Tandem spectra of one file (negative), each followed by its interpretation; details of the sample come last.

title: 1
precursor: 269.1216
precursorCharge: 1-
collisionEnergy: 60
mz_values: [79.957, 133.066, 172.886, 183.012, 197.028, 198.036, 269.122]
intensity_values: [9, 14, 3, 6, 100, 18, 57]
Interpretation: Main product ions: 197.028 C9H9O3S-, 183.012 C8H7O3S-, 133.066 C9H9O-. Likely formula C14H22O3S ([M-H]-, ion C14H21O3S-). Elutes at 9.2 min.
Possible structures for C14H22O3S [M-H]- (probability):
- 4-(2,4,4-trimethylpentan-2-yl)benzenesulfonic acid, CC(C)(C)CC(C)(C)c1ccc(S(=O)(=O)O)cc1 (0.19)
- 4-(2-methylheptan-2-yl)benzenesulfonic acid, CCCCCC(C)(C)c1ccc(S(=O)(=O)O)cc1 (0.13)
- other (0.68)

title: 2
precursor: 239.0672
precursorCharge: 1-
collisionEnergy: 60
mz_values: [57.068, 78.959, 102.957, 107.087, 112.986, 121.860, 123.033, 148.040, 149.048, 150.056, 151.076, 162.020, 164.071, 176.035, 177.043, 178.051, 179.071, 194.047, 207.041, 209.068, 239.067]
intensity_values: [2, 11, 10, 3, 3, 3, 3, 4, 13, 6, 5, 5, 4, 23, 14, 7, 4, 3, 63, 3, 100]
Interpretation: Peaks explained: 207.041 C9H7N2O4-, 178.051 C9H8NO3-, 176.035 C9H6NO3-, 150.056 C8H8NO2-. Likely formula C10H12N2O5 ([M-H]-, ion C10H11N2O5-). Elutes at 9.3 min.
Possible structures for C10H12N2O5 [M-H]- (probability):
- Dinoterb, CC(C)(C)c1cc([N+](=O)[O-])cc([N+](=O)[O-])c1O (0.22)
- 4-tert-butyl-2,6-dinitrophenol, CC(C)(C)c1cc([N+](=O)[O-])c(O)c([N+](=O)[O-])c1 (0.04)
- other (0.74)

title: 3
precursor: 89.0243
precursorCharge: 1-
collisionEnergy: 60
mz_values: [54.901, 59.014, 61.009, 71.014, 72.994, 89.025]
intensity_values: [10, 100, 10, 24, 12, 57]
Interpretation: Fragment formulas: 72.994 C2HO3-, 71.014 C3H3O2-, 59.014 C2H3O2-. Ion formula C3H5O3-; adduct and structure open. Elutes at 9.3 min.

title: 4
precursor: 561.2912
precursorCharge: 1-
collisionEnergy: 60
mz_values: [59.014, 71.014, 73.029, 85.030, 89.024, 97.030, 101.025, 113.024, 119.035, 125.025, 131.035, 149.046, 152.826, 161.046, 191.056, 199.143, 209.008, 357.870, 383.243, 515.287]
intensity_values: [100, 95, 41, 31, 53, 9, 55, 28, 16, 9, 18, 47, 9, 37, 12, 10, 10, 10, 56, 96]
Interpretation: Assigned ions: 515.287 C26H43O10-, 59.014 C2H3O2-. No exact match. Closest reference: Linalyl beta-vicianoside, C=CC(C)(CCC=C(C)C)OC1OC(COC2OCC(O)C(O)C2O)C(O)C(O)C1O ([M+HCOO]- 493.2291), shifted by +68.0626 (+C5H8). Likely C26H44O10, observed as [M+HCOO]-. The formula is firmer than the structure. Elutes at 9.3 min.

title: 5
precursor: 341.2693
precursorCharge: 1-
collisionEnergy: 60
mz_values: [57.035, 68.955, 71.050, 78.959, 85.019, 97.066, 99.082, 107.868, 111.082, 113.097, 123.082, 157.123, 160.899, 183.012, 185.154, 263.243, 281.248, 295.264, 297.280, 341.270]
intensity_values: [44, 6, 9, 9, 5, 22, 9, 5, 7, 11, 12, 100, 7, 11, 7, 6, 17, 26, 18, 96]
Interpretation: Ion formula C20H37O4-; adduct and structure open. Elutes at 9.3 min.

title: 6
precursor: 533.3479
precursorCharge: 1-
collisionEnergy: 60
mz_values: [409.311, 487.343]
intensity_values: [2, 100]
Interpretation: Ion formula C31H49O7-; adduct and structure open. Elutes at 9.4 min.

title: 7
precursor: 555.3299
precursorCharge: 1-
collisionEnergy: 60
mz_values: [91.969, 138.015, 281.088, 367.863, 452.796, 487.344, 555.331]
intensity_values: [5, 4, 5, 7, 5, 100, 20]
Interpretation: Ion formula C31H48NaO7-; adduct and structure open. This ion alone may not settle the call. Elutes at 9.4 min.

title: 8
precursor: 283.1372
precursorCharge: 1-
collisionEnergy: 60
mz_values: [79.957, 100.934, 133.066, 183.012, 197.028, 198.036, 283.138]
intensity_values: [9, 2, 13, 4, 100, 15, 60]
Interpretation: Fragments: 197.028 C9H9O3S-, 133.066 C9H9O-. Likely formula C15H24O3S ([M-H]-, ion C15H23O3S-). Class: Benzene and substituted derivatives. Elutes at 9.5 min.
Possible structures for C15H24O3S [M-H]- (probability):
- CCCCCCC(C)(C)c1ccc(S(=O)(=O)O)cc1 (in silico) (0.17)
- other (0.83)

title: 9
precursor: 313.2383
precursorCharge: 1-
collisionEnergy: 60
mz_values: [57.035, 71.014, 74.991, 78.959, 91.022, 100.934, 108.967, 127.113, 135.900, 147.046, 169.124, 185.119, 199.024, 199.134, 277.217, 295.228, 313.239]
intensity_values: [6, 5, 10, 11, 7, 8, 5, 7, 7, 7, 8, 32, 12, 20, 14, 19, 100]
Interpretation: Fragment formulas: 295.228 C18H31O3-, 277.217 C18H29O2-, 199.134 C11H19O3-, 185.119 C10H17O3-. Likely formula C18H34O4 ([M-H]-, ion C18H33O4-). Elutes at 9.6 min.
Possible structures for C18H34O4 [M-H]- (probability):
- CCCCCCC1OC1C(O)CCCCCCCCC(=O)O (in silico) (0.09)
- other (0.91)

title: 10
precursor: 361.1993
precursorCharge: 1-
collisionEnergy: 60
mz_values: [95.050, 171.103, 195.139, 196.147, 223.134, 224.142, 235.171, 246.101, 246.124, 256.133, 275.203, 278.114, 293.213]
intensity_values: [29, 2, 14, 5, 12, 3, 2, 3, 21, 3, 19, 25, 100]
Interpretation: Likely formula C18H30O3 ([M-H+HCOONa]-, ion C19H30NaO5-). This ion alone may not settle the call. Elutes at 9.7 min.

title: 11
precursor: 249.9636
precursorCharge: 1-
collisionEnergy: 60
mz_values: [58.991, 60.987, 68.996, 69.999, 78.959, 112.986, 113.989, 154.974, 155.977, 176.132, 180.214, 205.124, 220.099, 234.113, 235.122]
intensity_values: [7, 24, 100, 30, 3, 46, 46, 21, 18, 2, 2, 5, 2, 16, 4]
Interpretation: No annotation. Elutes at 9.8 min.

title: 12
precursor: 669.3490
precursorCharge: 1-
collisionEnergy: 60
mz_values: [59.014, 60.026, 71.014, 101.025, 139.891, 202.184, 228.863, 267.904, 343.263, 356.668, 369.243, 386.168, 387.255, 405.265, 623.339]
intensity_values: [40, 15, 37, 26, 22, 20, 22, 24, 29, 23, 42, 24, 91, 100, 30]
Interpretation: Main product ions: 405.265 C24H37O5-, 387.255 C24H35O4-, 71.014 C3H3O2-, 59.014 C2H3O2-. Ion formula C34H53O13-; adduct and structure open. Elutes at 9.8 min.

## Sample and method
Organism or sample type: Quercus ilex
Mass spectrometer: Thermo Q Exactive Orbitrap
Run details: treatment: control (watered, not inoculated); material: leaf; time: day 12; method: negative mode; chromatography: Reversed phase; ACQUITY UPLC BEH C18 (100 x 2.1mm,1.7um)
Title: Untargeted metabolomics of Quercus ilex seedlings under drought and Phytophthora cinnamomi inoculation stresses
